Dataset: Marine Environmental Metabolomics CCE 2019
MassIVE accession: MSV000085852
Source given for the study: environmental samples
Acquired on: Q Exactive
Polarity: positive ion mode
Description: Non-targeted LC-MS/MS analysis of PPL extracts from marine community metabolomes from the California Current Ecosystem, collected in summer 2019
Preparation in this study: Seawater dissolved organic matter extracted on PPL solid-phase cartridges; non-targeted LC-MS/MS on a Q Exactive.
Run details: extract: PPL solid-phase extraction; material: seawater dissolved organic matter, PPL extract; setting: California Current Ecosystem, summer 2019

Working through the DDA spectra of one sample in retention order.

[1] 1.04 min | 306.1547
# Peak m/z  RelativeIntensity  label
87.0446  466  C4H7O2+
88.0763  174  C4H10NO+
98.0603  262  C5H8NO+
111.0443  140  C6H7O2+
121.0287  154  C7H5O2+
126.0548  263  C6H8NO2+
130.0865  999  C6H12NO2+
138.0550  147  C7H8NO2+
139.0393  124  C7H7O3+
168.0653  136  C8H10NO3+
181.0489  197
211.0711  134
274.1293  315  C12H20NO6+
288.1460  121
Interpretation: Composition C13H24NO7+; not identified further. Confidence 0.99.

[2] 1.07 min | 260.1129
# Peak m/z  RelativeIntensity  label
94.0655  164  C6H8N+
110.0605  200  C6H8NO+
126.0550  204  C6H8NO2+
128.0711  186  C6H10NO2+
140.0710  174  C7H10NO2+
152.0707  389  C8H10NO2+
154.0860  252  C8H12NO2+
174.0763  281  C7H12NO4+
182.0807  257  C9H12NO3+
200.0917  306  C9H14NO4+
214.1072  636  C10H16NO4+
224.0909  249
242.1020  226  C11H16NO5+
260.1116  999  precursor
Interpretation: Ion C11H18NO6+, likely [M+H]+ of C11H17NO6; structure open. Class: Carboxylic acids and derivatives. Confidence 0.90.

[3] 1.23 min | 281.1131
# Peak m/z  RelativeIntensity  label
111.0445  58  C6H7O2+
119.0863  54  C9H11+
120.0814  75  C8H10N+
147.0808  56  C10H11O+
175.1122  64  C12H15O+
219.1135  65  C12H15N2O2+
235.1078  71  C12H15N2O3+
235.1344  72
236.0919  73  C12H14NO4+
245.0928  74  C13H13N2O3+
245.1303  139
263.1032  322  C13H15N2O4+
263.1389  305
281.1142  999  precursor
Interpretation: Composition C13H17N2O5+; not identified further. Confidence 0.99.

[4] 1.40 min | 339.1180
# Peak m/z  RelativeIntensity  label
105.0704  940  C8H9+
118.0502  233  C4H8NO3+
143.0857  114  C11H11+
145.1014  419
157.1013  119
159.1171  278  C12H15+
187.1120  664  C13H15O+
204.1385  999  C13H18NO+
275.1006  115  C11H17NO7+•
293.1137  182  C14H17N2O5+
303.0962  115
321.1080  515  C15H17N2O6+
321.1432  121
339.1195  583  precursor
Interpretation: Ion C15H19N2O7+, likely [M+H]+ of C15H18N2O7; structure open. Confidence 0.84.

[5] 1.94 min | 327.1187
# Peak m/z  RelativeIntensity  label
189.0911  107  C12H13O2+
203.0709  119  C12H11O3+
217.0865  104  C13H13O3+
220.0977  128  C12H14NO3+
264.0864  183  C13H14NO5+
281.1120  189
281.1532  107
291.0935  117
292.1198  121
309.1079  508  C14H17N2O6+
309.1442  288
310.0923  188  C14H16NO7+
310.1302  177
327.1188  999  precursor
Interpretation: Composition C14H19N2O7+; not identified further. Confidence 0.95.

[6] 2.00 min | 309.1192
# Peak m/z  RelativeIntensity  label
161.0459  828  C7H5N4O+
193.0721  999  C8H9N4O2+
291.0970  126
291.1329  140
Interpretation: Ion C13H17N4O5+, likely [M+H]+ of C13H16N4O5; structure open. Class: Purine nucleosides. Confidence 0.94.
Ranked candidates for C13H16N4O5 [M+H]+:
0.15 COC(=O)c1cn(C2CC(O)C(CO)O2)c2ncnc(N)c12 (in silico)
0.85 none of these

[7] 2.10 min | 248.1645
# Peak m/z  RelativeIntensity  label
94.0658  18  C6H8N+
111.0446  11  C6H7O2+
160.0755  15  C10H10NO+
167.0708  11
169.0500  11
180.1020  110  C10H14NO2+
180.1388  13  C11H18NO+
185.0815  13
213.0760  15
216.0871  12
220.1324  15
230.0800  30
230.1182  21
248.1651  999  precursor
Interpretation: Composition C15H22NO2+; not identified further. Confidence 0.91.

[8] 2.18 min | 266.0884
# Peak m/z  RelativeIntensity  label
113.0236  107  C5H5O3+
127.0391  135  C6H7O3+
136.0620  524  C5H6N5+
162.0776  762  C7H8N5+
167.0818  122  C8H11N2O2+
188.0568  530  C8H6N5O+
204.1020  115
206.0670  537  C8H8N5O2+
220.0827  104  C9H10N5O2+
220.1326  82
248.0951  233
248.1284  145
249.1233  84
266.0857  999  precursor
Interpretation: Ion C10H12N5O4+, likely [M+H]+ of C10H11N5O4; structure open. Confidence 0.88.

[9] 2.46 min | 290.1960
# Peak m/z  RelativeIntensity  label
85.0654  536  C5H9O+
99.0445  244  C5H7O2+
119.0858  537  C9H11+
126.0551  243  C6H8NO2+
127.0755  218  C7H11O2+
133.1014  160
137.0962  531  C9H13O+
138.0551  999  C7H8NO2+
144.0656  176  C6H10NO3+
161.1326  185  C12H17+
207.1379  566  C13H19O2+
225.1484  445  C13H21O3+
254.1750  436  C14H24NO3+
272.1860  665  C14H26NO4+
Interpretation: Composition C14H28NO5+; not identified further. Confidence 0.96.

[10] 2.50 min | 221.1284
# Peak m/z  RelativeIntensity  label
100.0760  22  C5H10NO+
105.0704  17  C8H9+
133.1012  17
147.0805  18  C10H11O+
161.0962  17  C11H13O+
163.0867  44  C9H11N2O+
164.0943  35  C9H12N2O+•
175.0732  19
175.0887  17
175.1089  18
175.1240  27  C11H15N2+
203.0814  19
203.1190  174  C12H15N2O+
221.1284  999  precursor
Interpretation: Composition C12H17N2O2+; not identified further. Confidence 0.99.

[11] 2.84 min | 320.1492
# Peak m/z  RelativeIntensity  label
96.0814  37  C6H10N+
202.1227  97  C13H16NO+
202.1590  55  C14H20N+
230.1175  32  C14H16NO2+
230.1540  761  C15H20NO+
239.0913  37  C12H15O5+
240.1384  59  C16H18NO+
258.1490  279  C16H20NO2+
267.0864  30
276.1597  108  C16H22NO3+
285.0961  32
302.1419  37
320.1497  999  precursor
Interpretation: Ion C17H22NO5+, likely [M+H]+ of C17H21NO5; structure open. Confidence 0.88.

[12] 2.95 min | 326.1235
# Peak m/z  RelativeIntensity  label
88.0399  999  C3H6NO2+
95.0861  285  C7H11+
175.1118  285  C12H15O+
203.1068  388  C13H15O2+
262.1062  373
266.1393  246
280.1189  356  C14H18NO5+
280.1546  501
290.1035  344  C15H16NO5+
308.1142  860  C15H18NO6+
308.1500  418
309.1053  266
309.1415  399
326.1237  683  precursor
Interpretation: Composition C15H20NO7+; not identified further. Confidence 1.00.
